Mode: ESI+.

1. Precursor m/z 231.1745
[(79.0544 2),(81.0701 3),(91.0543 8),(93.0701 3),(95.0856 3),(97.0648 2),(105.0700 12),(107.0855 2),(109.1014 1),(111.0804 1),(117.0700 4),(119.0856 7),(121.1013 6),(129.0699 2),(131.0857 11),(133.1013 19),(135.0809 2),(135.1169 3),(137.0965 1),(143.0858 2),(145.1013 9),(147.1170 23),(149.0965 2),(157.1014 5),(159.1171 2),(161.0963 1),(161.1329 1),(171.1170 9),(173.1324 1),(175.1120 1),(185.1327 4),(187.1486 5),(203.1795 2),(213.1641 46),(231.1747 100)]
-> Ion formula C16H23O+; adduct and structure open. Confidence 1.00. RT = 8.5 min.
Peaks: 79.0544 C6H7+; 81.0701 C6H9+; 91.0543 C7H7+; 93.0701 C7H9+; 95.0856 C7H11+; 97.0648 C6H9O+; 105.0700 C8H9+; 107.0855 C8H11+; 117.0700 C9H9+; 119.0856 C9H11+; 121.1013 C9H13+; 131.0857 C10H11+; 133.1013 C10H13+ (C6H10O lost); 135.1169 C10H15+ (C6H8O lost); 143.0858 C11H11+ (C5H12O lost); 145.1013 C11H13+ (C5H10O lost); 147.1170 C11H15+ (C5H8O lost); 149.0965 C10H13O+ (C6H10 lost); 157.1014 C12H13+ (C4H10O lost); 159.1171 C12H15+ (C4H8O lost); 171.1170 C13H15+ (C3H8O lost); 185.1327 C14H17+ (C2H6O lost); 187.1486 C14H19+ (C2H4O lost); 213.1641 C16H21+ (H2O lost); 231.1747 C16H23O+ (precursor)

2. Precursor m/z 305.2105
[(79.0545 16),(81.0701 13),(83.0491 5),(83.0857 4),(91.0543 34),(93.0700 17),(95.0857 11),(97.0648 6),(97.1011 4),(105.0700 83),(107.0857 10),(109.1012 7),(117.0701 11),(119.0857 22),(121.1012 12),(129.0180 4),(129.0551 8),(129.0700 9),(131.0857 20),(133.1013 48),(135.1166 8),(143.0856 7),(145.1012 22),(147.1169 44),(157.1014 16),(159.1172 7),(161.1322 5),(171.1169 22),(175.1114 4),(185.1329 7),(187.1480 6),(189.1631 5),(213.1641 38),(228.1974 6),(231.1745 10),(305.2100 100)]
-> Ion formula C19H29O3+; adduct and structure open. Confidence 0.99. RT = 8.5 min.
Peaks: 79.0545 C6H7+; 81.0701 C6H9+; 83.0491 C5H7O+; 83.0857 C6H11+; 91.0543 C7H7+; 93.0700 C7H9+; 95.0857 C7H11+; 97.0648 C6H9O+; 97.1011 C7H13+; 105.0700 C8H9+; 107.0857 C8H11+; 109.1012 C8H13+; 117.0701 C9H9+; 119.0857 C9H11+; 121.1012 C9H13+; 129.0551 C6H9O3+; 129.0700 C10H9+; 131.0857 C10H11+; 133.1013 C10H13+; 135.1166 C10H15+; 143.0856 C11H11+; 145.1012 C11H13+; 147.1169 C11H15+; 157.1014 C12H13+; 159.1172 C12H15+; 161.1322 C12H17+; 171.1169 C13H15+; 175.1114 C12H15O+; 185.1329 C14H17+; 187.1480 C14H19+; 189.1631 C14H21+; 213.1641 C16H21+ (C3H8O3 lost); 231.1745 C16H23O+ (C3H6O2 lost); 305.2100 C19H29O3+ (precursor)

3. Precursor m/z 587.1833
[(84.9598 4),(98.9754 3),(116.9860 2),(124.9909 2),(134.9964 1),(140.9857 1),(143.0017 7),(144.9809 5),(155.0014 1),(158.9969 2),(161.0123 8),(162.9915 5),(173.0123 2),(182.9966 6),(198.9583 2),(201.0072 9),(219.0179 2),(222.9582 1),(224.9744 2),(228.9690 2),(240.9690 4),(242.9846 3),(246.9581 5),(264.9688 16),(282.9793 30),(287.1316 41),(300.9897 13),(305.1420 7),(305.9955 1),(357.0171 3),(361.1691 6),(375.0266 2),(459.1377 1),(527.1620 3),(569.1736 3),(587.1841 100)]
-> Unknown. RT = 8.6 min

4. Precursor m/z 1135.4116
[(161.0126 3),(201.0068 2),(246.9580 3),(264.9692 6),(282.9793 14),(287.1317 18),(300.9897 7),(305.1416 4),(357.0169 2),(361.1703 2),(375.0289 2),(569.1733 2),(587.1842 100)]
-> Unknown. RT = 8.6 min

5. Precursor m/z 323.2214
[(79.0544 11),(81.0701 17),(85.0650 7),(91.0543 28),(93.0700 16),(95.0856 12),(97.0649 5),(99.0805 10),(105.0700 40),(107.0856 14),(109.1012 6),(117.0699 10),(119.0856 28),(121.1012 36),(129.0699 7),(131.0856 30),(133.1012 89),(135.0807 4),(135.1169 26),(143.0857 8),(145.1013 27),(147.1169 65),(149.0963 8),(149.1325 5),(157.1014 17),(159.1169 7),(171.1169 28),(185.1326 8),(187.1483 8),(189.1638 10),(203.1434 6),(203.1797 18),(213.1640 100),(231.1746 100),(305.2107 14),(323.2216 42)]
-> Ion formula C19H31O4+; adduct and structure open. Confidence 1.00. RT = 8.6 min.
Peaks: 79.0544 C6H7+; 81.0701 C6H9+; 85.0650 C5H9O+; 91.0543 C7H7+; 93.0700 C7H9+; 95.0856 C7H11+; 97.0649 C6H9O+; 99.0805 C6H11O+; 105.0700 C8H9+; 107.0856 C8H11+; 109.1012 C8H13+; 117.0699 C9H9+; 119.0856 C9H11+; 121.1012 C9H13+; 129.0699 C10H9+; 131.0856 C10H11+; 133.1012 C10H13+; 135.0807 C9H11O+; 135.1169 C10H15+; 143.0857 C11H11+; 145.1013 C11H13+; 147.1169 C11H15+; 149.0963 C10H13O+; 149.1325 C11H17+; 157.1014 C12H13+; 159.1169 C12H15+; 171.1169 C13H15+; 187.1483 C14H19+; 189.1638 C14H21+; 203.1434 C14H19O+; 203.1797 C15H23+; 213.1640 C16H21+; 231.1746 C16H23O+ (C3H8O3 lost); 305.2107 C19H29O3+ (H2O lost); 323.2216 C19H31O4+ (precursor)

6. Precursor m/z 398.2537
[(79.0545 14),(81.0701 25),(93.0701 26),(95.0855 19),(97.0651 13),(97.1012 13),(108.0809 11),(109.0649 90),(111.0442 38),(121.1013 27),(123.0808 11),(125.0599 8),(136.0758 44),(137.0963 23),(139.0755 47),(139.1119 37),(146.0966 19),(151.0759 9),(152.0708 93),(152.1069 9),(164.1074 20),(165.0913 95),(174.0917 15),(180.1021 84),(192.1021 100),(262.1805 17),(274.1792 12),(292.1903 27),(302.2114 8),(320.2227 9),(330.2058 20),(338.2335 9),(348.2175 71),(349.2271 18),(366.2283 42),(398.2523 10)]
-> Likely formula C21H35NO6 ([M+H]+, ion C21H36NO6+). Confidence 0.84. RT = 8.6 min.
Peaks: 79.0545 C6H7+; 81.0701 C6H9+; 93.0701 C7H9+; 95.0855 C7H11+; 97.0651 C6H9O+; 97.1012 C7H13+; 108.0809 C7H10N+; 109.0649 C7H9O+; 111.0442 C6H7O2+; 121.1013 C9H13+; 123.0808 C8H11O+; 125.0599 C7H9O2+; 136.0758 C8H10NO+; 137.0963 C9H13O+; 139.0755 C8H11O2+; 139.1119 C9H15O+; 146.0966 C10H12N+; 151.0759 C9H11O2+; 152.0708 C8H10NO2+; 152.1069 C9H14NO+; 164.1074 C10H14NO+; 165.0913 C10H13O2+; 174.0917 C11H12NO+; 180.1021 C10H14NO2+; 192.1021 C11H14NO2+; 262.1805 C16H24NO2+; 292.1903 C17H26NO3+; 302.2114 C19H28NO2+ (C2H8O4 lost); 320.2227 C19H30NO3+ (C2H6O3 lost); 330.2058 C20H28NO3+ (CH8O3 lost); 338.2335 C19H32NO4+ (C2H4O2 lost); 348.2175 C20H30NO4+ (CH6O2 lost); 366.2283 C20H32NO5+ (CH4O lost); 398.2523 C21H36NO6+ (precursor)

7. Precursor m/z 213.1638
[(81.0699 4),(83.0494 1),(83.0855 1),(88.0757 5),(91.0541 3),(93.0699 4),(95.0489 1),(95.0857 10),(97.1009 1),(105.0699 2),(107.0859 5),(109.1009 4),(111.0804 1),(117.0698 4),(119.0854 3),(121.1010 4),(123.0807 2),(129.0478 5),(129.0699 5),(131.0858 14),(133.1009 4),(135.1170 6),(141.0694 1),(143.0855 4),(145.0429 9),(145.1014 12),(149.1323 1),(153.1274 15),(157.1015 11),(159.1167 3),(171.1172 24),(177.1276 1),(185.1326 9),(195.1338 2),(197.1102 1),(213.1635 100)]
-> Ion formula C16H21+; adduct and structure open. Confidence 1.00. RT = 8.6 min.
Peaks: 81.0699 C6H9+; 83.0855 C6H11+; 91.0541 C7H7+; 93.0699 C7H9+; 95.0857 C7H11+; 97.1009 C7H13+; 105.0699 C8H9+; 107.0859 C8H11+; 109.1009 C8H13+; 117.0698 C9H9+ (C7H12 lost); 119.0854 C9H11+ (C7H10 lost); 121.1010 C9H13+ (C7H8 lost); 129.0699 C10H9+ (C6H12 lost); 131.0858 C10H11+ (C6H10 lost); 133.1009 C10H13+ (C6H8 lost); 135.1170 C10H15+ (C6H6 lost); 141.0694 C11H9+ (C5H12 lost); 143.0855 C11H11+ (C5H10 lost); 145.1014 C11H13+ (C5H8 lost); 149.1323 C11H17+ (C5H4 lost); 157.1015 C12H13+ (C4H8 lost); 159.1167 C12H15+ (C4H6 lost); 171.1172 C13H15+ (C3H6 lost); 185.1326 C14H17+ (C2H4 lost); 213.1635 C16H21+ (precursor)

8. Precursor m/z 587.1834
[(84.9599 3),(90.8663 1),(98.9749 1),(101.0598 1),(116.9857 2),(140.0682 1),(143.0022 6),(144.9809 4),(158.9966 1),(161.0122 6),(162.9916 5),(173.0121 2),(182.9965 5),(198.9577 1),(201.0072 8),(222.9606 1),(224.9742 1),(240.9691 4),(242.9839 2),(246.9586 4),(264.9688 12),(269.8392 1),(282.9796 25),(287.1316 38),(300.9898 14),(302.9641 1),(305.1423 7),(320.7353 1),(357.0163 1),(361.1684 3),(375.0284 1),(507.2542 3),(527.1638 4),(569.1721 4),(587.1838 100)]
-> Not annotated. RT = 8.7 min

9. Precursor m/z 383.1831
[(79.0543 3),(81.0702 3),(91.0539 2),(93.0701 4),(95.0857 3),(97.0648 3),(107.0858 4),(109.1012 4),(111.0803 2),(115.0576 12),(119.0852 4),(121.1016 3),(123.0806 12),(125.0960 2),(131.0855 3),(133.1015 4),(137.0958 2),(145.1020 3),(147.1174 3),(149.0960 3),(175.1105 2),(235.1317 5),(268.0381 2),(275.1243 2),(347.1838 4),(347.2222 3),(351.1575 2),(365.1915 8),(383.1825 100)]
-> Likely formula C21H28O5 ([M+Na]+, ion C21H28NaO5+). Confidence 1.00. RT = 8.8 min.
Candidates for C21H28O5 [M+Na]+, with the chance of each: Aldosterone, CC12CCC(=O)C=C1CCC1C2C(O)CC2(C=O)C(C(=O)CO)CCC12 0.44; methyl sarcoate, COC(=O)C1=CC(=O)C=C(C)CCC=C(C)C(=O)CC(C(C)C)C(=O)C1 0.10; sarcrassin E, COC(=O)C1=CC=C(C(C)C)CCC2=CCCC(C)(OC2=O)C(=O)CC1 0.04; COC(=O)C1=CCCC(C)=CCCC(C)=CC2OC(=O)C(C)=C2CC1O 0.03; other 0.39
Peaks: 79.0543 C6H7+; 81.0702 C6H9+; 91.0539 C7H7+; 93.0701 C7H9+; 95.0857 C7H11+; 97.0648 C6H9O+; 107.0858 C8H11+; 109.1012 C8H13+; 111.0803 C7H11O+; 119.0852 C9H11+; 121.1016 C9H13+; 123.0806 C8H11O+; 125.0960 C8H13O+; 131.0855 C10H11+; 133.1015 C10H13+; 137.0958 C9H13O+; 145.1020 C11H13+; 147.1174 C11H15+; 149.0960 C10H13O+; 175.1105 C10H16NaO+; 235.1317 C12H20NaO3+; 351.1575 C20H24NaO4+ (CH4O lost); 383.1825 C21H28NaO5+ (precursor)

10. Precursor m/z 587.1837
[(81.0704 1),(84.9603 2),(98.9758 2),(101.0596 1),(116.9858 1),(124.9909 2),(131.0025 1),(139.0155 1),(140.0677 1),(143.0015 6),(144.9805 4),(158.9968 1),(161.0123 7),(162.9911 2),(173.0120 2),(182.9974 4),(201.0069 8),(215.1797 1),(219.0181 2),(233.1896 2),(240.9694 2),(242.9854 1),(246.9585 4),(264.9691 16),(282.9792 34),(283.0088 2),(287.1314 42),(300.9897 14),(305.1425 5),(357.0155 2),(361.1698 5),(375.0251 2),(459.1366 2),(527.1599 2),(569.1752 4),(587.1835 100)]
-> Unassigned. RT = 8.8 min

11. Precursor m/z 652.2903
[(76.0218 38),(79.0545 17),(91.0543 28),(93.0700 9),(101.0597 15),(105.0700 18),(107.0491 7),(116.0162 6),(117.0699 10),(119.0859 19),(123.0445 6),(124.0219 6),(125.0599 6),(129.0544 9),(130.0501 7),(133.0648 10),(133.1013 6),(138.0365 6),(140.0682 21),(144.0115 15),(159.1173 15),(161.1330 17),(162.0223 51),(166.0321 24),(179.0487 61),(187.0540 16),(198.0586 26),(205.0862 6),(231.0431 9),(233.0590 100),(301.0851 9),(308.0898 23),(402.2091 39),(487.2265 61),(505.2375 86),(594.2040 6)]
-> Likely formula C31H45N3O10S ([M+H]+, ion C31H46N3O10S+). Confidence 0.91. RT = 8.8 min.
Peaks: 76.0218 C2H6NS+; 79.0545 C6H7+; 91.0543 C7H7+; 93.0700 C7H9+; 101.0597 C5H9O2+; 105.0700 C8H9+; 107.0491 C7H7O+; 116.0162 C4H6NOS+; 117.0699 C9H9+; 119.0859 C9H11+; 123.0445 C7H7O2+; 124.0219 C6H6NS+; 125.0599 C7H9O2+; 129.0544 C6H9O3+; 130.0501 C5H8NO3+; 133.0648 C9H9O+; 133.1013 C10H13+; 138.0365 C7H8NS+; 144.0115 C5H6NO2S+; 159.1173 C12H15+; 161.1330 C12H17+; 162.0223 C5H8NO3S+; 166.0321 C8H8NOS+; 198.0586 C9H12NO2S+; 205.0862 C12H13O3+; 231.0431 C8H11N2O4S+; 308.0898 C15H16O7+•; 487.2265 C26H35N2O5S+; 505.2375 C26H37N2O6S+

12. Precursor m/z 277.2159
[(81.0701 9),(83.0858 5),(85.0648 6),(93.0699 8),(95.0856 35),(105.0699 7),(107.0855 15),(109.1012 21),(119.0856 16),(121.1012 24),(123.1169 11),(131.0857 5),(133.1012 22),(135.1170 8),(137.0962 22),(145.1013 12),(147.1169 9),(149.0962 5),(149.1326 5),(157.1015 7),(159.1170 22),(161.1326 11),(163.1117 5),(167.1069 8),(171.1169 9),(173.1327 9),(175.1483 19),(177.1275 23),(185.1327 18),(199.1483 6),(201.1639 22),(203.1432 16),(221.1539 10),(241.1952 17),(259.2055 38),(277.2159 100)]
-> Ion formula C18H29O2+; adduct and structure open. Confidence 1.00. RT = 8.8 min.
Peaks: 81.0701 C6H9+; 83.0858 C6H11+; 85.0648 C5H9O+; 93.0699 C7H9+; 95.0856 C7H11+; 105.0699 C8H9+; 107.0855 C8H11+; 109.1012 C8H13+; 119.0856 C9H11+; 121.1012 C9H13+; 123.1169 C9H15+; 131.0857 C10H11+; 133.1012 C10H13+; 135.1170 C10H15+; 137.0962 C9H13O+; 145.1013 C11H13+; 147.1169 C11H15+; 149.0962 C10H13O+; 149.1326 C11H17+; 159.1170 C12H15+; 161.1326 C12H17+; 163.1117 C11H15O+; 167.1069 C10H15O2+; 173.1327 C13H17+; 175.1483 C13H19+; 177.1275 C12H17O+; 199.1483 C15H19+ (C3H10O2 lost); 201.1639 C15H21+ (C3H8O2 lost); 203.1432 C14H19O+ (C4H10O lost); 221.1539 C14H21O2+ (C4H8 lost); 241.1952 C18H25+ (2 H2O lost); 259.2055 C18H27O+ (H2O lost); 277.2159 C18H29O2+ (precursor)

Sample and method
Species: Pseudo-nitzschia hasleana
Mass spectrometer: Q-Exactive
Preparation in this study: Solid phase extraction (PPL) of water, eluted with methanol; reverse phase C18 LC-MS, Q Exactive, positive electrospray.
Extract: filtered (DOM)
Material: culture dissolved organic matter
Dataset: Pseudonitzschia Metabolomes
